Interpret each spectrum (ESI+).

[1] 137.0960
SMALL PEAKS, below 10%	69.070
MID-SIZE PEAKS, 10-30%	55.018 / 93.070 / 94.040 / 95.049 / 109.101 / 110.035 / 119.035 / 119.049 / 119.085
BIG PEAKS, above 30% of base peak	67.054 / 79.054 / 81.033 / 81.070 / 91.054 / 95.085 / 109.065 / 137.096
Composition C9H13O+; not identified further. (p = 1.00). Retention 1.2 min.
Annotated peaks: m/z 137.096 precursor; m/z 119.085 C9H11+; m/z 109.101 C8H13+; m/z 109.065 C7H9O+; m/z 95.085 C7H11+; m/z 95.049 C6H7O+; m/z 94.040 C6H6O+•; m/z 93.070 C7H9+; m/z 91.054 C7H7+; m/z 81.070 C6H9+; m/z 81.033 C5H5O+; m/z 79.054 C6H7+; m/z 69.070 C5H9+; m/z 67.054 C5H7+; m/z 55.018 C3H3O+

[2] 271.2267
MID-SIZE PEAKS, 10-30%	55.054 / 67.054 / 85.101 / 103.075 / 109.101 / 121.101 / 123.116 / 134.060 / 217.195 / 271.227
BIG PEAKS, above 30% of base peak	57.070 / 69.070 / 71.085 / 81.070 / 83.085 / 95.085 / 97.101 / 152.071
Composition C16H31O3+; not identified further. (p = 0.99). Retention 1.7 min.
Annotated peaks: m/z 271.227 precursor; m/z 217.195 C16H25+; m/z 123.116 C9H15+; m/z 121.101 C9H13+; m/z 109.101 C8H13+; m/z 103.075 C5H11O2+; m/z 97.101 C7H13+; m/z 95.085 C7H11+; m/z 85.101 C6H13+; m/z 83.085 C6H11+; m/z 81.070 C6H9+; m/z 71.085 C5H11+; m/z 69.070 C5H9+; m/z 67.054 C5H7+; m/z 57.070 C4H9+; m/z 55.054 C4H7+

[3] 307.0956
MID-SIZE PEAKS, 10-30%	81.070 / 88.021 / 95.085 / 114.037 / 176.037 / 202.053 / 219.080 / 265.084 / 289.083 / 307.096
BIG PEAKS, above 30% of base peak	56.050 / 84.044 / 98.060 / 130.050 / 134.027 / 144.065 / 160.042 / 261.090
Ion C11H19N2O6S+, likely [M+H]+ of C11H18N2O6S; structure open. Likely class: Carboxylic acids and derivatives. (p = 0.98). Retention 1.8 min.
Annotated peaks: m/z 307.096 precursor; m/z 265.084 C9H17N2O5S+; m/z 261.090 C10H17N2O4S+; m/z 219.080 C8H15N2O3S+; m/z 202.053 C8H12NO3S+; m/z 176.037 C6H10NO3S+; m/z 160.042 C6H10NO2S+; m/z 144.065 C6H10NO3+; m/z 134.027 C4H8NO2S+; m/z 130.050 C5H8NO3+; m/z 114.037 C5H8NS+; m/z 98.060 C5H8NO+; m/z 95.085 C7H11+; m/z 88.021 C3H6NS+; m/z 84.044 C4H6NO+; m/z 81.070 C6H9+; m/z 56.050 C3H6N+
Ranked candidates for C11H18N2O6S [M+H]+: 0.22 CC(=O)NC(CCSCC(NC(C)=O)C(=O)O)C(=O)O (in silico); 0.78 not listed

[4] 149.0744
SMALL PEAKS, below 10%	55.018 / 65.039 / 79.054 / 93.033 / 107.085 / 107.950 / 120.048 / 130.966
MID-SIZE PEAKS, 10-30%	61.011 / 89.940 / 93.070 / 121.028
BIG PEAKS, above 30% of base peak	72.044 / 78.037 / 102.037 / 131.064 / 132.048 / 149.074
Composition C5H13N2OS+; not identified further. Likely class: Carboxylic acids and derivatives. (p = 1.00). Retention 3.5 min.
Annotated peaks: m/z 149.074 precursor; m/z 132.048 C5H10NOS+; m/z 131.064 C5H11N2S+; m/z 120.048 C4H10NOS+; m/z 102.037 C4H8NS+; m/z 78.037 C2H8NS+; m/z 72.044 C3H6NO+; m/z 65.039 C5H5+; m/z 61.011 C2H5S+; m/z 55.018 C3H3O+

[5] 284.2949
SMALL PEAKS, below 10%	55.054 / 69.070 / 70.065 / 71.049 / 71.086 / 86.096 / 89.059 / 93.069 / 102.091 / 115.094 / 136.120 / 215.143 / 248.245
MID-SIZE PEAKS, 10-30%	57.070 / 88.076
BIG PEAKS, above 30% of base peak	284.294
Ion C18H38NO+, likely [M+H]+ of C18H37NO; structure open. (p = 0.93). Retention 3.6 min.
Annotated peaks: m/z 284.294 precursor; m/z 102.091 C5H12NO+; m/z 93.069 C7H9+; m/z 88.076 C4H10NO+; m/z 86.096 C5H12N+; m/z 71.086 C5H11+; m/z 71.049 C4H7O+; m/z 70.065 C4H8N+; m/z 69.070 C5H9+; m/z 57.070 C4H9+; m/z 55.054 C4H7+
Ranked candidates for C18H37NO [M+H]+: 0.13 4-tetradecylmorpholine, CCCCCCCCCCCCCCN1CCOCC1; 0.87 not listed

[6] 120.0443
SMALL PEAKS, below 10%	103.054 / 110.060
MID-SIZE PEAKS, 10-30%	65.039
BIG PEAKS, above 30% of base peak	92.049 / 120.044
Ion C7H6NO+, likely [M+H]+ of C7H5NO; structure open. (p = 0.98). Retention 3.8 min.
Annotated peaks: m/z 120.044 precursor; m/z 92.049 C6H6N+; m/z 65.039 C5H5+
Ranked candidates for C7H5NO [M+H]+: 0.44 2-Hydroxybenzonitrile, N#Cc1ccccc1O; 0.06 4-Hydroxybenzonitrile, N#Cc1ccc(O)cc1; 0.04 Anthranil, c1ccc2nocc2c1; 0.46 not listed

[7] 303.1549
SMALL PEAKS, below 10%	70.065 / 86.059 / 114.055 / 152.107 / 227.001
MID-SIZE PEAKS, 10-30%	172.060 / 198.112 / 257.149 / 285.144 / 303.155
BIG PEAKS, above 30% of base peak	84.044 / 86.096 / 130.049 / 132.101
Ion C13H23N2O6+, likely [M+H]+ of C13H22N2O6; structure open. Likely class: Carboxylic acids and derivatives. (p = 0.99). Retention 3.9 min.
Annotated peaks: m/z 303.155 precursor; m/z 285.144 C13H21N2O5+; m/z 257.149 C12H21N2O4+; m/z 198.112 C10H16NO3+; m/z 172.060 C7H10NO4+; m/z 152.107 C9H14NO+; m/z 132.101 C6H14NO2+; m/z 130.049 C5H8NO3+; m/z 114.055 C5H8NO2+; m/z 86.096 C5H12N+; m/z 86.059 C4H8NO+; m/z 84.044 C4H6NO+; m/z 70.065 C4H8N+
Ranked candidates for C13H22N2O6 [M+H]+: 0.19 CC(=O)NC(CCC(=O)NC(CC(C)C)C(=O)O)C(=O)O (in silico); 0.81 not listed

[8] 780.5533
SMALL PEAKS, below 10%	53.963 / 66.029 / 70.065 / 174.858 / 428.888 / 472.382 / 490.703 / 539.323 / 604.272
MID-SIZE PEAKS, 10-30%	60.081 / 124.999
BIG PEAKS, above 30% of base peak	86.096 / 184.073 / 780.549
Fragments are those of a phosphatidylcholine. Mass fits PC 36:5, C44H78NO8P, as [M+H]+. Retention 4.2 min.
Annotated peaks: m/z 780.549 precursor; m/z 184.073 C5H15NO4P+; m/z 124.999 C2H6O4P+; m/z 86.096 C5H12N+; m/z 70.065 C4H8N+; m/z 60.081 C3H10N+

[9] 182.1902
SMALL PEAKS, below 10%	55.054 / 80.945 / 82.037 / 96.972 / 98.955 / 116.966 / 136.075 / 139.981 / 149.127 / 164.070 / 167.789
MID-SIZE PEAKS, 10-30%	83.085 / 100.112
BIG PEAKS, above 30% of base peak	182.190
Composition C12H24N+; not identified further. Likely class: Organonitrogen compounds. (p = 0.99). Retention 4.3 min.
Annotated peaks: m/z 182.190 precursor; m/z 100.112 C6H14N+; m/z 83.085 C6H11+; m/z 55.054 C4H7+

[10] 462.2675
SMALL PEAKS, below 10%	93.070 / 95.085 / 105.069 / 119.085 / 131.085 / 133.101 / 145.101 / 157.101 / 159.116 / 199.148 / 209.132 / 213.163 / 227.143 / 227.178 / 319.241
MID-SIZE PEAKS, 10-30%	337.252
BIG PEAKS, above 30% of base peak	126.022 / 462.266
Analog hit: (((7a,12b)-7,12-dihydroxy-24-oxocholan-24-yl)amino)ethanesulfonic acid | CC(CCC(=O)NCCS(=O)(=O)O)C1CCC2C3C(O)CC4CCCCC4(C)C3CC(O)C12C | [M+H-2H2O]+ | delta -2.0157 | -H2. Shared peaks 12, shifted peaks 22. Ion formula C26H40NO4S+. The formula is firmer than the structure. Retention 5.3 min.
Annotated peaks: m/z 462.266 precursor; m/z 337.252 C24H33O+; m/z 319.241 C24H31+; m/z 227.178 C17H23+; m/z 227.143 C16H19O+; m/z 213.163 C16H21+; m/z 209.132 C16H17+; m/z 199.148 C15H19+; m/z 159.116 C12H15+; m/z 157.101 C12H13+; m/z 145.101 C11H13+; m/z 133.101 C10H13+; m/z 131.085 C10H11+; m/z 126.022 C2H8NO3S+; m/z 119.085 C9H11+; m/z 105.069 C8H9+; m/z 95.085 C7H11+; m/z 93.070 C7H9+

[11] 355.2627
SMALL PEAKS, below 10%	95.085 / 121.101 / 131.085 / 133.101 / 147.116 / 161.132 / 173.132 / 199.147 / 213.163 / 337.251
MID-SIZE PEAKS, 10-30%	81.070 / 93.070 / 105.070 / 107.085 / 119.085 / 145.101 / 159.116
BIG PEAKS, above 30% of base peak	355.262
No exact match. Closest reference: Bufalin, CC12CCC(O)CC1CCC1C2CCC2(C)C(c3ccc(=O)oc3)CCC12O ([M+H]+ 387.2530), shifted by -31.9898 (-O2). (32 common, 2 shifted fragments) So [M+H]+ of C24H34O2. Probably two oxygens fewer; the site is not known. The formula is firmer than the structure. Retention 5.6 min.
Annotated peaks: m/z 355.262 precursor; m/z 337.251 C24H33O+; m/z 199.147 C15H19+; m/z 173.132 C13H17+; m/z 161.132 C12H17+; m/z 159.116 C12H15+; m/z 147.116 C11H15+; m/z 145.101 C11H13+; m/z 133.101 C10H13+; m/z 131.085 C10H11+; m/z 121.101 C9H13+; m/z 119.085 C9H11+; m/z 107.085 C8H11+; m/z 105.070 C8H9+; m/z 95.085 C7H11+; m/z 93.070 C7H9+; m/z 81.070 C6H9+

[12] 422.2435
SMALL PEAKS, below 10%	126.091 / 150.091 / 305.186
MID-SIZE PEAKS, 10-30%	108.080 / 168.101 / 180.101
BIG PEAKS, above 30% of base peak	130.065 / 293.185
Ion C25H32N3O3+, likely [M+H]+ of C25H31N3O3; structure open. (p = 0.89). Retention 5.9 min.
Annotated peaks: m/z 305.186 C17H25N2O3+; m/z 293.185 C16H25N2O3+; m/z 180.101 C10H14NO2+; m/z 168.101 C9H14NO2+; m/z 150.091 C9H12NO+; m/z 130.065 C9H8N+; m/z 108.080 C7H10N+

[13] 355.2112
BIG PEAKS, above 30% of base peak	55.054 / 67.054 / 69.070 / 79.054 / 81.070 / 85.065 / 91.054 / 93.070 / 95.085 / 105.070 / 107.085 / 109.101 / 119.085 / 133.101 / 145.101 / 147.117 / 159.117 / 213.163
Ion formula probably C19H31O6+. (p = 0.85). Retention 6.2 min.
Annotated peaks: m/z 213.163 C16H21+; m/z 159.117 C12H15+; m/z 147.117 C11H15+; m/z 145.101 C11H13+; m/z 133.101 C10H13+; m/z 119.085 C9H11+; m/z 109.101 C8H13+; m/z 107.085 C8H11+; m/z 105.070 C8H9+; m/z 95.085 C7H11+; m/z 93.070 C7H9+; m/z 91.054 C7H7+; m/z 85.065 C5H9O+; m/z 81.070 C6H9+; m/z 79.054 C6H7+; m/z 69.070 C5H9+; m/z 67.054 C5H7+; m/z 55.054 C4H7+

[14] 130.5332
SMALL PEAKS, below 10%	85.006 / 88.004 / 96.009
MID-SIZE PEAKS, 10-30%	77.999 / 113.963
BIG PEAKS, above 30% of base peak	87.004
Unknown. Retention 6.5 min.

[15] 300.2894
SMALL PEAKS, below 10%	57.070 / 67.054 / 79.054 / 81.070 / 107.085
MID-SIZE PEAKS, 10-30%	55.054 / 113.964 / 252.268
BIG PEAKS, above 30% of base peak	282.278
Ion C18H38NO2+, likely [M+H]+ of C18H37NO2; structure open. (p = 0.99). Retention 6.8 min.
Annotated peaks: m/z 282.278 C18H36NO+; m/z 252.268 C17H34N+; m/z 107.085 C8H11+; m/z 81.070 C6H9+; m/z 79.054 C6H7+; m/z 67.054 C5H7+; m/z 57.070 C4H9+; m/z 55.054 C4H7+

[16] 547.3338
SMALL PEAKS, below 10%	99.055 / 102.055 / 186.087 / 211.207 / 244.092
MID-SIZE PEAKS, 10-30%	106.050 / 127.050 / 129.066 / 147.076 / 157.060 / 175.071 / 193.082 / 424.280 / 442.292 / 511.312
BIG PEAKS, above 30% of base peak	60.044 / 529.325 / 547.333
Ion C25H47N4O9+, likely [M+H]+ of C25H46N4O9; structure open. Likely class: Polypeptides. (p = 0.95). Retention 6.8 min.
Annotated peaks: m/z 547.333 precursor; m/z 511.312 C25H43N4O7+; m/z 424.280 C22H38N3O5+; m/z 244.092 C9H14N3O5+; m/z 193.082 C6H13N2O5+; m/z 186.087 C7H12N3O3+; m/z 175.071 C6H11N2O4+; m/z 157.060 C6H9N2O3+; m/z 147.076 C5H11N2O3+; m/z 129.066 C5H9N2O2+; m/z 127.050 C5H7N2O2+; m/z 106.050 C3H8NO3+; m/z 102.055 C4H8NO2+; m/z 99.055 C4H7N2O+; m/z 60.044 C2H6NO+
Ranked candidates for C25H46N4O9 [M+H]+: 0.16 CCCCCCCCCCCCCC(=O)NCC(=O)NC(CO)C(=O)NC(CO)C(=O)NC(CO)C(=O)O (in silico); 0.84 not listed

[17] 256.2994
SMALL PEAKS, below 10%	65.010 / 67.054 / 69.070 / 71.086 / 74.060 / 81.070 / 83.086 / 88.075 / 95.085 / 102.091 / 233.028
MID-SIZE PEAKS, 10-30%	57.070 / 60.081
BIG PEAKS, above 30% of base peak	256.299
Composition C17H38N+; not identified further. (p = 0.99). Retention 6.9 min.
Annotated peaks: m/z 256.299 precursor; m/z 83.086 C6H11+; m/z 71.086 C5H11+; m/z 69.070 C5H9+; m/z 57.070 C4H9+

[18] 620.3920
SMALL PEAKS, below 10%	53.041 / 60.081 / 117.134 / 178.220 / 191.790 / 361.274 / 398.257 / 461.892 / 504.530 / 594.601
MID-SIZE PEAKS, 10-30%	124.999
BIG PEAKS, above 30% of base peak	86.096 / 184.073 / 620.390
Composition C31H59NO9P+; not identified further. Likely class: Glycerophospholipids. (p = 0.99). Retention 7.5 min.
Annotated peaks: m/z 620.390 precursor; m/z 361.274 C23H37O3+; m/z 184.073 C5H15NO4P+; m/z 124.999 C2H6O4P+; m/z 86.096 C5H12N+; m/z 60.081 C3H10N+

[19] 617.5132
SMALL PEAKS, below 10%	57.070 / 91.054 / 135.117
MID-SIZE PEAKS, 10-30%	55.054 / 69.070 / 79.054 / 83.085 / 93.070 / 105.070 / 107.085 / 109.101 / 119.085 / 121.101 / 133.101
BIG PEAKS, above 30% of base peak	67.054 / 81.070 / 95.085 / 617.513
Ion formula probably C39H69O5+. (p = 0.70). Retention 7.9 min.
Annotated peaks: m/z 617.513 precursor; m/z 135.117 C10H15+; m/z 133.101 C10H13+; m/z 121.101 C9H13+; m/z 119.085 C9H11+; m/z 109.101 C8H13+; m/z 107.085 C8H11+; m/z 105.070 C8H9+; m/z 95.085 C7H11+; m/z 93.070 C7H9+; m/z 91.054 C7H7+; m/z 83.085 C6H11+; m/z 81.070 C6H9+; m/z 79.054 C6H7+; m/z 69.070 C5H9+; m/z 67.054 C5H7+; m/z 57.070 C4H9+; m/z 55.054 C4H7+

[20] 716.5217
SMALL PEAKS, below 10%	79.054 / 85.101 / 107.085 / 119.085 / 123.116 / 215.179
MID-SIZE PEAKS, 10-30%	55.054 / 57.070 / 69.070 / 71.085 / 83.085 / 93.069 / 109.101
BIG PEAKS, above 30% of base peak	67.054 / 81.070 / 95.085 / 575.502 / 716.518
phosphatidylethanolamine; PE 34:2; C39H74NO8P; [M+H]+. Only the total of carbons and double bonds is known. Retention 7.9 min.
Annotated peaks: m/z 716.518 precursor; m/z 575.502 C37H67O4+; m/z 215.179 C16H23+; m/z 123.116 C9H15+; m/z 119.085 C9H11+; m/z 109.101 C8H13+; m/z 107.085 C8H11+; m/z 95.085 C7H11+; m/z 93.069 C7H9+; m/z 85.101 C6H13+; m/z 83.085 C6H11+; m/z 81.070 C6H9+; m/z 79.054 C6H7+; m/z 71.085 C5H11+; m/z 69.070 C5H9+; m/z 67.054 C5H7+; m/z 57.070 C4H9+; m/z 55.054 C4H7+

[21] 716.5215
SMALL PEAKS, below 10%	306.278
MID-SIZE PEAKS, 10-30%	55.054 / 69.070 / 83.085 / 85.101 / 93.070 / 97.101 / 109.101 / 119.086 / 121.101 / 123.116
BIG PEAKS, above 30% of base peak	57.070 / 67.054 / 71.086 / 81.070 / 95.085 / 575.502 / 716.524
[M+H]+ of PE 34:2, C39H74NO8P (rule-based lipid annotation). Retention 8.6 min.
Annotated peaks: m/z 716.524 precursor; m/z 575.502 C37H67O4+; m/z 306.278 C20H36NO+; m/z 123.116 C9H15+; m/z 121.101 C9H13+; m/z 119.086 C9H11+; m/z 109.101 C8H13+; m/z 97.101 C7H13+; m/z 95.085 C7H11+; m/z 93.070 C7H9+; m/z 85.101 C6H13+; m/z 83.085 C6H11+; m/z 81.070 C6H9+; m/z 71.086 C5H11+; m/z 69.070 C5H9+; m/z 67.054 C5H7+; m/z 57.070 C4H9+; m/z 55.054 C4H7+

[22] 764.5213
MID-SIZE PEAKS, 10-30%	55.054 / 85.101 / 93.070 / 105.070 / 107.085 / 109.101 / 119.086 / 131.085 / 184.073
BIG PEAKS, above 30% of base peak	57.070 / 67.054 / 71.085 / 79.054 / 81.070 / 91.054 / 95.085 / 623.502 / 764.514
Formula only (level 4): ion C43H75NO8P+; adduct uncertain. Retention 8.6 min.
Annotated peaks: m/z 764.514 precursor; m/z 623.502 C41H67O4+; m/z 184.073 C5H15NO4P+; m/z 131.085 C10H11+; m/z 119.086 C9H11+; m/z 109.101 C8H13+; m/z 107.085 C8H11+; m/z 105.070 C8H9+; m/z 95.085 C7H11+; m/z 93.070 C7H9+; m/z 91.054 C7H7+; m/z 85.101 C6H13+; m/z 81.070 C6H9+; m/z 79.054 C6H7+; m/z 71.085 C5H11+; m/z 67.054 C5H7+; m/z 57.070 C4H9+; m/z 55.054 C4H7+

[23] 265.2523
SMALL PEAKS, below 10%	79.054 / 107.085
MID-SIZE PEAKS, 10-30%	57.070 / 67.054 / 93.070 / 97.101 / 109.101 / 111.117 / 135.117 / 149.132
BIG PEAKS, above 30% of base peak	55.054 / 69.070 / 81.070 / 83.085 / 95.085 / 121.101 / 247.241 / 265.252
Lipid FA 18:1 (C18H34O2, [M+H-H2O]+), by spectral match. The chain is known only by its carbons and double bonds. Belongs to fatty acid. Retention 9.0 min.
Annotated peaks: m/z 265.252 precursor; m/z 247.241 C18H31+; m/z 149.132 C11H17+; m/z 135.117 C10H15+; m/z 121.101 C9H13+; m/z 111.117 C8H15+; m/z 109.101 C8H13+; m/z 107.085 C8H11+; m/z 97.101 C7H13+; m/z 95.085 C7H11+; m/z 93.070 C7H9+; m/z 83.085 C6H11+; m/z 81.070 C6H9+; m/z 79.054 C6H7+; m/z 69.070 C5H9+; m/z 67.054 C5H7+; m/z 57.070 C4H9+; m/z 55.054 C4H7+

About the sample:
Organism: Mus musculus
Mass spectrometer: Q Exactive
Title: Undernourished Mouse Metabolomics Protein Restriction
